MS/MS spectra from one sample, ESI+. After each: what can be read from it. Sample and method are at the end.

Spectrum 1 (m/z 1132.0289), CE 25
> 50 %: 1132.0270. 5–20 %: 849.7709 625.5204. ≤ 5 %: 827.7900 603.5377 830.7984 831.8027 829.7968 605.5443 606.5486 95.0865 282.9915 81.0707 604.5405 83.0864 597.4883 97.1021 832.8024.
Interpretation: Ion formula probably C73H136NaO6+. It comes off at 18.6 min.
Peak formulas, by exact mass: 1132.0270 = C73H136NaO6+ precursor; 849.7709 = C55H102NaO4+; 625.5204 = C39H70NaO4+; 97.1021 = C7H13+; 95.0865 = C7H11+; 83.0864 = C6H11+; 81.0707 = C6H9+

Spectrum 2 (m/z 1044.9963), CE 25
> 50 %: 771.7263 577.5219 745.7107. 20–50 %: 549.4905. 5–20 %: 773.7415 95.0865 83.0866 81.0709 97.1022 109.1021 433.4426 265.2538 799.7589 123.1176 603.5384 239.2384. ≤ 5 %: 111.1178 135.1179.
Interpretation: Ion formula probably C67H130NO6+. It comes off at 18.3 min.
Peak formulas, by exact mass: 799.7589 = C53H99O4+; 773.7415 = C51H97O4+; 771.7263 = C51H95O4+; 745.7107 = C49H93O4+; 603.5384 = C39H71O4+; 577.5219 = C37H69O4+; 433.4426 = C30H57O+; 265.2538 = C18H33O+; 239.2384 = C16H31O+; 135.1179 = C10H15+; 123.1176 = C9H15+; 111.1178 = C8H15+; 109.1021 = C8H13+; 97.1022 = C7H13+; 95.0865 = C7H11+; 83.0866 = C6H11+; 81.0709 = C6H9+

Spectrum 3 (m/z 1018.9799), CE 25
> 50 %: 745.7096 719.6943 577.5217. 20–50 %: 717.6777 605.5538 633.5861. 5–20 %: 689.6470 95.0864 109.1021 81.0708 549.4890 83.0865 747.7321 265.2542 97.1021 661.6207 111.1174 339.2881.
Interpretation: [M+NH4]+ of TG 62:1, C65H124O6 (rule-based lipid annotation). It comes off at 18.3 min.
Peak formulas, by exact mass: 747.7321 = C49H95O4+; 661.6207 = C43H81O4+; 633.5861 = C41H77O4+; 605.5538 = C39H73O4+; 577.5217 = C37H69O4+; 265.2542 = C18H33O+; 111.1174 = C8H15+; 109.1021 = C8H13+; 97.1021 = C7H13+; 95.0864 = C7H11+; 83.0865 = C6H11+; 81.0708 = C6H9+

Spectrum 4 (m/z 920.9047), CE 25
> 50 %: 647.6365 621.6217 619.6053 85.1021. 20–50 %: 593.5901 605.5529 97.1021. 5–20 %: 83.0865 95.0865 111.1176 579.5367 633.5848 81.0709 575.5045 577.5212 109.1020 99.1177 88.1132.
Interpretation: The ion is C59H118NO5+. It comes off at 18.1 min.
Peak formulas, by exact mass: 647.6365 = C43H83O3+; 621.6217 = C41H81O3+; 619.6053 = C41H79O3+; 593.5901 = C39H77O3+; 111.1176 = C8H15+; 109.1020 = C8H13+; 99.1177 = C7H15+; 97.1021 = C7H13+; 95.0865 = C7H11+; 85.1021 = C6H13+; 83.0865 = C6H11+; 81.0709 = C6H9+

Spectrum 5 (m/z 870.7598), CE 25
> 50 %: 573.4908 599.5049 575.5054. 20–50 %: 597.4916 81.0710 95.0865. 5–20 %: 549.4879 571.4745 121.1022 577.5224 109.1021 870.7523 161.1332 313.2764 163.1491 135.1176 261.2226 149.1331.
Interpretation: C55H100NO6+; most likely C55H96O6 as [M+NH4]+. No structure assigned. Class: Glycerolipids. It comes off at 19.4 min.
Peak formulas, by exact mass: 870.7523 = C55H100NO6+ precursor; 597.4916 = C39H65O4+; 577.5224 = C37H69O4+; 573.4908 = C37H65O4+; 313.2764 = C19H37O3+; 261.2226 = C18H29O+; 163.1491 = C12H19+; 161.1332 = C12H17+; 149.1331 = C11H17+; 135.1176 = C10H15+; 121.1022 = C9H13+; 109.1021 = C8H13+; 95.0865 = C7H11+; 81.0710 = C6H9+

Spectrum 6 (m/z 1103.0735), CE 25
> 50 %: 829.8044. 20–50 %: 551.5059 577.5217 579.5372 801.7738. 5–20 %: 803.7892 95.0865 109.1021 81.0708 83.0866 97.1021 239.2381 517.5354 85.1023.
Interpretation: C71H140NO6+; most likely C71H136O6 as [M+NH4]+. No structure assigned. Class: Glycerolipids. It comes off at 18.7 min.
Peak formulas, by exact mass: 829.8044 = C55H105O4+; 803.7892 = C53H103O4+; 801.7738 = C53H101O4+; 239.2381 = C16H31O+; 109.1021 = C8H13+; 97.1021 = C7H13+; 95.0865 = C7H11+; 85.1023 = C6H13+; 83.0866 = C6H11+; 81.0708 = C6H9+

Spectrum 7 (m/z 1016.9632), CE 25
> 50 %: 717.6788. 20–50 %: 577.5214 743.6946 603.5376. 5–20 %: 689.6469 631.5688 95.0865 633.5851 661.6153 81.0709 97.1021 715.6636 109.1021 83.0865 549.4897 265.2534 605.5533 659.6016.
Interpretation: triacylglycerol; TG 62:2; C65H122O6; [M+NH4]+. It comes off at 18.1 min.
Peak formulas, by exact mass: 743.6946 = C49H91O4+; 717.6788 = C47H89O4+; 715.6636 = C47H87O4+; 659.6016 = C43H79O4+; 633.5851 = C41H77O4+; 631.5688 = C41H75O4+; 605.5533 = C39H73O4+; 603.5376 = C39H71O4+; 109.1021 = C8H13+; 97.1021 = C7H13+; 95.0865 = C7H11+; 83.0865 = C6H11+; 81.0709 = C6H9+

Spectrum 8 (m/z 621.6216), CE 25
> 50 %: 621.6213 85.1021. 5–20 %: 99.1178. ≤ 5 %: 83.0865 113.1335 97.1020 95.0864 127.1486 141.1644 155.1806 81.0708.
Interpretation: The ion is best explained as C41H81O3+. Co-elutes with scan 4, which gives this ion as a fragment: possibly formed in the source. It comes off at 18.1 min.
Peak formulas, by exact mass: 621.6213 = C41H81O3+ precursor; 155.1806 = C11H23+; 141.1644 = C10H21+; 127.1486 = C9H19+; 113.1335 = C8H17+; 99.1178 = C7H15+; 97.1020 = C7H13+; 95.0864 = C7H11+; 85.1021 = C6H13+; 83.0865 = C6H11+; 81.0708 = C6H9+

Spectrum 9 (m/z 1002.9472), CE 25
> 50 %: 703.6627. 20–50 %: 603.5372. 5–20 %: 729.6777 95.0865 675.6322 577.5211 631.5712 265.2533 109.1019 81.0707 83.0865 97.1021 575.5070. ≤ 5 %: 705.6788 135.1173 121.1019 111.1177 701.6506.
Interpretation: Lipid: TG 61:2 (C64H120O6, [M+NH4]+). It comes off at 18.0 min.
Peak formulas, by exact mass: 705.6788 = C46H89O4+; 701.6506 = C46H85O4+; 675.6322 = C44H83O4+; 631.5712 = C41H75O4+; 575.5070 = C37H67O4+; 135.1173 = C10H15+; 121.1019 = C9H13+; 111.1177 = C8H15+; 109.1019 = C8H13+; 97.1021 = C7H13+; 95.0865 = C7H11+; 83.0865 = C6H11+; 81.0707 = C6H9+

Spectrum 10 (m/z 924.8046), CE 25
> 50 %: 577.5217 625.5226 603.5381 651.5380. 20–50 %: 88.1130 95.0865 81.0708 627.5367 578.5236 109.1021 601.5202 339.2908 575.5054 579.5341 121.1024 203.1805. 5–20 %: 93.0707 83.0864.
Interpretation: The ion is C59H106NO6+. Class: Glycerolipids. It comes off at 18.7 min.
Peak formulas, by exact mass: 651.5380 = C43H71O4+; 625.5226 = C41H69O4+; 603.5381 = C39H71O4+; 577.5217 = C37H69O4+; 203.1805 = C15H23+; 121.1024 = C9H13+; 109.1021 = C8H13+; 95.0865 = C7H11+; 93.0707 = C7H9+; 83.0864 = C6H11+; 81.0708 = C6H9+

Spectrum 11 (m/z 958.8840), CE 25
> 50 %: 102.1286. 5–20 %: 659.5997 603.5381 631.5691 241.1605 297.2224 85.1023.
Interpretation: The ion is C61H116NO6+. It comes off at 18.8 min.
Peak formulas, by exact mass: 631.5691 = C41H75O4+; 603.5381 = C39H71O4+; 241.1605 = C17H21O+; 85.1023 = C6H13+

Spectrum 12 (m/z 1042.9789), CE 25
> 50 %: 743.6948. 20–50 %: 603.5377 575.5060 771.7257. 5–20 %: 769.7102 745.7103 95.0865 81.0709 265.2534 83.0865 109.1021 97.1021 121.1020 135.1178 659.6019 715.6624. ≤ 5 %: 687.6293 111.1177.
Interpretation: Ion formula probably C67H128NO6+. It comes off at 18.1 min.
Peak formulas, by exact mass: 769.7102 = C51H93O4+; 745.7103 = C49H93O4+; 743.6948 = C49H91O4+; 659.6019 = C43H79O4+; 603.5377 = C39H71O4+; 575.5060 = C37H67O4+; 135.1178 = C10H15+; 121.1020 = C9H13+; 111.1177 = C8H15+; 109.1021 = C8H13+; 97.1021 = C7H13+; 95.0865 = C7H11+; 83.0865 = C6H11+; 81.0709 = C6H9+

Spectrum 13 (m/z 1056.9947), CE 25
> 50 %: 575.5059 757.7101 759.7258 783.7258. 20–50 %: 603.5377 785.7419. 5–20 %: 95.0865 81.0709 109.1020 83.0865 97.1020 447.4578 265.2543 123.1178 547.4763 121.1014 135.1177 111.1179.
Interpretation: Formula C68H126O6 ([M+NH4]+), rings plus double bonds: 6. No structure assigned. It comes off at 18.2 min.
Peak formulas, by exact mass: 785.7419 = C52H97O4+; 759.7258 = C50H95O4+; 603.5377 = C39H71O4+; 265.2543 = C18H33O+; 135.1177 = C10H15+; 123.1178 = C9H15+; 121.1014 = C9H13+; 111.1179 = C8H15+; 109.1020 = C8H13+; 97.1020 = C7H13+; 95.0865 = C7H11+; 83.0865 = C6H11+; 81.0709 = C6H9+

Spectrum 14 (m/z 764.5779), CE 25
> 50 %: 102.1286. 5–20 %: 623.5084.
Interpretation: No annotation. It comes off at 19.8 min.

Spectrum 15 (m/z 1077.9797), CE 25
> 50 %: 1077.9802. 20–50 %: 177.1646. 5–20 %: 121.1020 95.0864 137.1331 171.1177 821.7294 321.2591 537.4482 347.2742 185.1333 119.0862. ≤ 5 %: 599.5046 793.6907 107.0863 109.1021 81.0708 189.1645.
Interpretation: Ion formula probably C69H130NaO6+. It comes off at 18.4 min.
Peak formulas, by exact mass: 1077.9802 = C69H130NaO6+ precursor; 599.5046 = C37H68NaO4+; 189.1645 = C14H21+; 185.1333 = C14H17+; 177.1646 = C13H21+; 171.1177 = C13H15+; 137.1331 = C10H17+; 121.1020 = C9H13+; 119.0862 = C9H11+; 109.1021 = C8H13+; 107.0863 = C8H11+; 95.0864 = C7H11+; 81.0708 = C6H9+

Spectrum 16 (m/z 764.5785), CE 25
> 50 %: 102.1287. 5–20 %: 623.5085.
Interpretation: Unknown. It comes off at 20.1 min.

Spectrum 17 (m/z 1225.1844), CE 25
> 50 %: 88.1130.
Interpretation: No annotation. It comes off at 18.7 min.

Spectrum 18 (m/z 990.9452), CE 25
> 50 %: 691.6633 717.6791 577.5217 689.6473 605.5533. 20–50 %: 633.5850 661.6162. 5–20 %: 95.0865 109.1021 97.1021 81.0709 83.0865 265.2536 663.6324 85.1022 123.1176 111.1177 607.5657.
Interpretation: Level 3: TG 60:1 | C63H120O6 | [M+NH4]+. It comes off at 18.1 min.
Peak formulas, by exact mass: 717.6791 = C47H89O4+; 691.6633 = C45H87O4+; 689.6473 = C45H85O4+; 663.6324 = C43H83O4+; 661.6162 = C43H81O4+; 633.5850 = C41H77O4+; 605.5533 = C39H73O4+; 577.5217 = C37H69O4+; 123.1176 = C9H15+; 111.1177 = C8H15+; 109.1021 = C8H13+; 97.1021 = C7H13+; 95.0865 = C7H11+; 85.1022 = C6H13+; 83.0865 = C6H11+; 81.0709 = C6H9+

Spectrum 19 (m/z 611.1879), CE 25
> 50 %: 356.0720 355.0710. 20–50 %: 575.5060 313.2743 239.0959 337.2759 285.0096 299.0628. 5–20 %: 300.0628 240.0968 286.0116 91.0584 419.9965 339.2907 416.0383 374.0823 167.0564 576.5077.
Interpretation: Unassigned. It comes off at 19.7 min.

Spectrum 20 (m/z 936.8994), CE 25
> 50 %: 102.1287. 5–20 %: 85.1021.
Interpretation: The ion is C59H118NO6+. Class: Glycerolipids. It comes off at 19.7 min.
Peak formulas, by exact mass: 85.1021 = C6H13+

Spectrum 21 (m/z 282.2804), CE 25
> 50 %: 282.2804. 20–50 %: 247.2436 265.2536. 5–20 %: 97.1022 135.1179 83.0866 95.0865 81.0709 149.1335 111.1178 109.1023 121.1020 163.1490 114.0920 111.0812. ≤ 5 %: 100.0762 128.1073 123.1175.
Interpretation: C18H35NO, seen as [M+H]+: FA 18:1 amide. It comes off at 19.1 min.
Peak formulas, by exact mass: 282.2804 = C18H36NO+ precursor; 247.2436 = C18H31+ (loss of H2O + NH3); 149.1335 = C11H17+; 135.1179 = C10H15+; 128.1073 = C7H14NO+; 123.1175 = C9H15+; 121.1020 = C9H13+; 114.0920 = C6H12NO+; 111.1178 = C8H15+; 111.0812 = C7H11O+; 109.1023 = C8H13+; 100.0762 = C5H10NO+; 97.1022 = C7H13+; 95.0865 = C7H11+; 83.0866 = C6H11+; 81.0709 = C6H9+

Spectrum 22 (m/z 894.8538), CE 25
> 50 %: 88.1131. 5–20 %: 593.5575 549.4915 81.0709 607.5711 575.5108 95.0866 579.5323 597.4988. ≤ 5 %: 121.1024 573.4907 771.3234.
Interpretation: The ion is C56H112NO6+. Class: Glycerolipids. It comes off at 20.0 min.
Peak formulas, by exact mass: 607.5711 = C39H75O4+; 593.5575 = C38H73O4+; 121.1024 = C9H13+; 95.0866 = C7H11+; 81.0709 = C6H9+

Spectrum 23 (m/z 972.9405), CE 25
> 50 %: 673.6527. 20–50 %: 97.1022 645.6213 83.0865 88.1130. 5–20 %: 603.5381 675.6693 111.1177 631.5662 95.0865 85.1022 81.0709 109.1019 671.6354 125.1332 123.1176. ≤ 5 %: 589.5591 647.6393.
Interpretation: Precursor ion composition C63H122NO5+; no structure assigned. It comes off at 18.0 min.
Peak formulas, by exact mass: 675.6693 = C45H87O3+; 673.6527 = C45H85O3+; 647.6393 = C43H83O3+; 645.6213 = C43H81O3+; 603.5381 = C39H71O4+; 589.5591 = C39H73O3+; 125.1332 = C9H17+; 123.1176 = C9H15+; 111.1177 = C8H15+; 109.1019 = C8H13+; 97.1022 = C7H13+; 95.0865 = C7H11+; 88.1130 = C5H14N+; 85.1022 = C6H13+; 83.0865 = C6H11+; 81.0709 = C6H9+

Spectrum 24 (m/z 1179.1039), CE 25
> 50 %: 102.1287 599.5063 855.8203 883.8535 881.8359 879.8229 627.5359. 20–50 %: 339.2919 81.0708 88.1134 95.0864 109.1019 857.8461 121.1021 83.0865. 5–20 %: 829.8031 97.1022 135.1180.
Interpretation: The ion is C75H145NNaO6+. Another ion of the same compound would help confirm this. It comes off at 18.6 min.
Peak formulas, by exact mass: 879.8229 = C57H108NaO4+; 829.8031 = C53H106NaO4+; 339.2919 = C21H39O3+; 135.1180 = C10H15+; 121.1021 = C9H13+; 109.1019 = C8H13+; 102.1287 = C6H16N+; 97.1022 = C7H13+; 95.0864 = C7H11+; 88.1134 = C5H14N+; 83.0865 = C6H11+; 81.0708 = C6H9+

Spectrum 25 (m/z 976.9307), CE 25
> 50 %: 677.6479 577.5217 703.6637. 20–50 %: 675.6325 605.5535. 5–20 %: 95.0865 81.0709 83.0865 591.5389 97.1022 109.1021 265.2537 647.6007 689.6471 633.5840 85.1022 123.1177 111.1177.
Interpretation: [M+NH4]+ of TG 59:1, C62H118O6 (rule-based lipid annotation). It comes off at 18.1 min.
Peak formulas, by exact mass: 703.6637 = C46H87O4+; 677.6479 = C44H85O4+; 675.6325 = C44H83O4+; 647.6007 = C42H79O4+; 605.5535 = C39H73O4+; 591.5389 = C38H71O4+; 577.5217 = C37H69O4+; 123.1177 = C9H15+; 111.1177 = C8H15+; 109.1021 = C8H13+; 97.1022 = C7H13+; 95.0865 = C7H11+; 85.1022 = C6H13+; 83.0865 = C6H11+; 81.0709 = C6H9+

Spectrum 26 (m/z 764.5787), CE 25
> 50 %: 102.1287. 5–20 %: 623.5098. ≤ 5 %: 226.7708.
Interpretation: Not annotated. It comes off at 19.4 min.

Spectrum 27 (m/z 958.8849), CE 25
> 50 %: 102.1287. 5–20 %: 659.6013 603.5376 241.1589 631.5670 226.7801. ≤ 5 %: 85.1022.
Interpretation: The ion is C61H116NO6+. It comes off at 19.2 min.
Peak formulas, by exact mass: 659.6013 = C43H79O4+; 603.5376 = C39H71O4+; 85.1022 = C6H13+

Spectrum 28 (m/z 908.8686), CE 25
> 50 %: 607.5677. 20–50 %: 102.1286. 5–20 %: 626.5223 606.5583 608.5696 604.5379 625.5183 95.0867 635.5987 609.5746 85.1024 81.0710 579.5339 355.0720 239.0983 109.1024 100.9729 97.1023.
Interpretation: Formula only (level 4): ion C57H114NO6+; adduct uncertain. It comes off at 20.3 min.
Peak formulas, by exact mass: 109.1024 = C8H13+; 102.1286 = C6H16N+; 97.1023 = C7H13+; 95.0867 = C7H11+; 85.1024 = C6H13+; 81.0710 = C6H9+

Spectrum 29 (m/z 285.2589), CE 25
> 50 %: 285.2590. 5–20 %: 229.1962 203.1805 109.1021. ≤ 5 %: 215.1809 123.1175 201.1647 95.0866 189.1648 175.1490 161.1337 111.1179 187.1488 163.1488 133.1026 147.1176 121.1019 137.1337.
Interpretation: The ion is C21H33+. Class: Steroids and steroid derivatives. It comes off at 18.2 min.
Peak formulas, by exact mass: 285.2590 = C21H33+ precursor; 229.1962 = C17H25+ (loss of C4H8); 215.1809 = C16H23+ (loss of C5H10); 203.1805 = C15H23+ (loss of C6H10); 201.1647 = C15H21+ (loss of C6H12); 189.1648 = C14H21+ (loss of C7H12); 187.1488 = C14H19+ (loss of C7H14); 175.1490 = C13H19+; 163.1488 = C12H19+; 161.1337 = C12H17+; 147.1176 = C11H15+; 137.1337 = C10H17+; 133.1026 = C10H13+; 123.1175 = C9H15+; 121.1019 = C9H13+; 111.1179 = C8H15+; 109.1021 = C8H13+; 95.0866 = C7H11+
Chance of each structure: pregnanediol, CC(O)C1CCC2C3CCC4CC(O)CCC4(C)C3CCC12C as [M+H-2H2O]+, p=0.43; 5alpha-pregnene-3beta-ol, C=CC1CCC2C3CCC4CC(O)CCC4(C)C3CCC12C as [M+H-H2O]+, p=0.04; something else, p=0.53

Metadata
Instrument: Thermo Q Exactive Plus Orbitrap
Run details: run type: pooled QC; method: positive mode, reversed phase C18; material: Liver; chromatography: Reversed phase; ACQUITY UPLC CSH C18 (100 x 2.1mm,1.7um)
Study: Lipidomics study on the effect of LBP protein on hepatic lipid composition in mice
